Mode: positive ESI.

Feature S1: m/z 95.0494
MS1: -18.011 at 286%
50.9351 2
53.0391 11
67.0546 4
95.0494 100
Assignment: The ion is C6H7O+. Estimated probability 0.99. Retention 10.1 min. Collision energy 30.
Fragment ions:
53.0391 = C4H5+
67.0546 = C5H7+
95.0494 = C6H7O+ precursor
Chance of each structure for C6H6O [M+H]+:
0.32 Phenol, Oc1ccccc1
0.14 bicyclo[2.2.0]hex-5-en-2-one, O=C1CC2C=CC12
0.05 hex-5-en-3-yn-2-one, C=CC#CC(C)=O
0.49 not listed

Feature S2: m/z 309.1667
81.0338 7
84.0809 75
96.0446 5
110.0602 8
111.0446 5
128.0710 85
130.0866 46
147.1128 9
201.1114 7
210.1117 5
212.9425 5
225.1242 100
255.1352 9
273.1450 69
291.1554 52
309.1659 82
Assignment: Level 2: fructosyl-lysine | C12H24N2O7 | [M+H]+ | NC(CCCCNCC(=O)C(O)C(O)C(O)CO)C(=O)O. Belongs to Carboxylic acids and derivatives. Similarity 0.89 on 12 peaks. Retention 10.1 min. Collision energy 30.
Fragment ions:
81.0338 = C5H5O+
84.0809 = C5H10N+
96.0446 = C5H6NO+
110.0602 = C6H8NO+
111.0446 = C6H7O2+
128.0710 = C6H10NO2+
130.0866 = C6H12NO2+
147.1128 = C6H15N2O2+
225.1242 = C11H17N2O3+
255.1352 = C12H19N2O4+
273.1450 = C12H21N2O5+
291.1554 = C12H23N2O6+
309.1659 = C12H25N2O7+ precursor

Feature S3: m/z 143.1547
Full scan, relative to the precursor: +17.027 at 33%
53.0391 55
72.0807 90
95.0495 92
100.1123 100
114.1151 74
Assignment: The ion is C8H19N2+. Estimated probability 0.99. Retention 10.1 min. Collision energy 30.
Fragment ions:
53.0391 = C4H5+
72.0807 = C4H10N+
100.1123 = C6H14N+

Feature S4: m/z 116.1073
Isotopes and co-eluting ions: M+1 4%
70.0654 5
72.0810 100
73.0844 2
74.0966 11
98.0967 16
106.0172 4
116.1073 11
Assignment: The ion is C6H14NO+. Estimated probability 1.00. Retention 10.2 min. Collision energy 30.
Fragment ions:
70.0654 = C4H8N+
72.0810 = C4H10N+
74.0966 = C4H12N+
98.0967 = C6H12N+
116.1073 = C6H14NO+ precursor

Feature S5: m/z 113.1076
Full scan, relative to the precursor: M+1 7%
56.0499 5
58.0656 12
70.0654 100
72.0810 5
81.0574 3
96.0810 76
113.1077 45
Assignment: The ion is C6H13N2+. Estimated probability 1.00. Retention 10.2 min. Collision energy 30.
Fragment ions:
56.0499 = C3H6N+
58.0656 = C3H8N+
70.0654 = C4H8N+
72.0810 = C4H10N+
96.0810 = C6H10N+
113.1077 = C6H13N2+ precursor

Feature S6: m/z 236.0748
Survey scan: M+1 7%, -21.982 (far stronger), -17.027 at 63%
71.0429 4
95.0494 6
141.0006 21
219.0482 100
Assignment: C12H10O2S, seen as [M+NH4]+; assigned to Diphenylsulfone, O=S(=O)(c1ccccc1)c1ccccc1. Likely class: Benzene and substituted derivatives. Estimated probability 0.95. Retention 10.2 min. Collision energy 30.
Fragment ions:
95.0494 = C6H7O+
141.0006 = C6H5O2S+
219.0482 = C12H11O2S+
Chance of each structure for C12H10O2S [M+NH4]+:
0.95 Diphenylsulfone, O=S(=O)(c1ccccc1)c1ccccc1
0.05 not listed

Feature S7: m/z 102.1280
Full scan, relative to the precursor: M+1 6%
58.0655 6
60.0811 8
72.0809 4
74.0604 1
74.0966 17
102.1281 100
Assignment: The ion is C6H16N+. Likely class: Organonitrogen compounds. Estimated probability 1.00. Retention 10.2 min. Collision energy 30.
Fragment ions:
58.0655 = C3H8N+
60.0811 = C3H10N+
72.0809 = C4H10N+
74.0966 = C4H12N+
102.1281 = C6H16N+ precursor

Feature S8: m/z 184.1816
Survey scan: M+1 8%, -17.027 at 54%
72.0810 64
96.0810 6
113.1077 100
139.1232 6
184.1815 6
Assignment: The ion is C10H22N3+. Estimated probability 1.00. Retention 10.2 min. Collision energy 30.
Fragment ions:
72.0810 = C4H10N+
96.0810 = C6H10N+
113.1077 = C6H13N2+
139.1232 = C8H15N2+
184.1815 = C10H22N3+ precursor

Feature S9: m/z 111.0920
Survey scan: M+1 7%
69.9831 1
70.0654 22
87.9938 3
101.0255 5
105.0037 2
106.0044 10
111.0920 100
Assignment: The ion is C6H11N2+. Estimated probability 1.00. Retention 10.2 min. Collision energy 30.
Fragment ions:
70.0654 = C4H8N+
111.0920 = C6H11N2+ precursor

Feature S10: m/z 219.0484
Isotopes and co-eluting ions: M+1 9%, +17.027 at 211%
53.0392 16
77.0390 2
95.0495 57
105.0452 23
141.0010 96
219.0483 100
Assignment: The ion is C12H11O2S+. Likely class: Benzene and substituted derivatives. Estimated probability 1.00. Retention 10.2 min. Collision energy 30.
Fragment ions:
53.0392 = C4H5+
95.0495 = C6H7O+
141.0010 = C6H5O2S+
219.0483 = C12H11O2S+ precursor

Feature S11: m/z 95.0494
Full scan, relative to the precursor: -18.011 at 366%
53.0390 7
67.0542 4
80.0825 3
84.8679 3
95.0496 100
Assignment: The ion is C6H7O+. Estimated probability 0.97. Retention 10.2 min. Collision energy 30.
Fragment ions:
53.0390 = C4H5+
67.0542 = C5H7+
95.0496 = C6H7O+ precursor
Chance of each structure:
0.22 2-methyltricyclo[1.1.0.02,4]butane-1-carbaldehyde, CC12C3C1C32C=O as [M+H]+
0.06 2-ethynylbut-3-enal, C#CC(C=C)C=O as [M+H]+
0.05 5-Methylfurfuryl alcohol, Cc1ccc(CO)o1 as [M+H-H2O]+
0.67 not listed

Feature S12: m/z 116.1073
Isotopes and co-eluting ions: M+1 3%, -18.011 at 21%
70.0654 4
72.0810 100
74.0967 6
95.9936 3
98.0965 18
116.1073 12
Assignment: The ion is C6H14NO+. Estimated probability 1.00. Retention 10.2 min. Collision energy 30.
Fragment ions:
70.0654 = C4H8N+
72.0810 = C4H10N+
74.0967 = C4H12N+
98.0965 = C6H12N+
116.1073 = C6H14NO+ precursor

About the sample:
Mass spectrometer: Thermo Q Exactive Plus Orbitrap
Study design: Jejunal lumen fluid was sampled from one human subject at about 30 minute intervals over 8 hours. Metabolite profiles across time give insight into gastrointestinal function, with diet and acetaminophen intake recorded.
Sample metadata: method: HILIC, positive mode; run type: pooled QC; material: Jejunum
Title: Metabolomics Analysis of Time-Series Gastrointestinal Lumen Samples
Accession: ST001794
